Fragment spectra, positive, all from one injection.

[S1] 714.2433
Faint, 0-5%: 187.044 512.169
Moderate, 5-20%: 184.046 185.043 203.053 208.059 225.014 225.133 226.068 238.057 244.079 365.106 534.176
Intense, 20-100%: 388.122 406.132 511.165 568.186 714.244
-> Fragment formulas: 406.132 C14H25NNaO11+, 388.122 C14H23NNaO10+, 244.079 C8H15NNaO6+. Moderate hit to Glycan A-Type II Tetrasaccharide, O(C1OC(CO)C(O)C(OC2OC(CO)C(O)C(O)C2NC(C)=O)C1OC1OC(C)C(O)C(O)C1O)C1C(CO)OC(O)C(O)C1O; C26H45NO20 as [M+Na]+. The formula is firmer than the structure. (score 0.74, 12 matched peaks). Elutes at 0.3 min.

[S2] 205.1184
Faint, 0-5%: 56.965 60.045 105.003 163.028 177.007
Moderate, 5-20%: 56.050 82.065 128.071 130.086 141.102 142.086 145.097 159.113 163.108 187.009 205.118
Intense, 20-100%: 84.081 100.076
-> Fragments: 159.113 C7H15N2O2+, 100.076 C5H10NO+, 84.081 C5H10N+. Ion C8H17N2O4+, likely [M+H]+ of C8H16N2O4; structure open. Likely class: Carboxylic acids and derivatives. Elutes at 0.4 min.
Ranked candidates for C8H16N2O4 [M+H]+: N(6)-acetyl-N(6)-hydroxy-lysine, CC(=O)N(O)CCCCC(N)C(=O)O: 0.34 | other: 0.66

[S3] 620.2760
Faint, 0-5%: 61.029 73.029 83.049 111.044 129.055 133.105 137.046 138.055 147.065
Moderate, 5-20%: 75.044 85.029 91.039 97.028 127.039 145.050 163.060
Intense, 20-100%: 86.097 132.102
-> Tentative composition C24H46NO17+. This ion alone may not settle the call. Elutes at 0.4 min.

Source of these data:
Organism or sample type: Homo sapiens
Instrument: Q Exactive
Study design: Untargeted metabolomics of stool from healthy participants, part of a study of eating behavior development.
This injection: extract: ethanol-water (9:1); clinical group: healthy; method: C18 RP-UHPLC, Q Exactive, positive mode; material: stool
Data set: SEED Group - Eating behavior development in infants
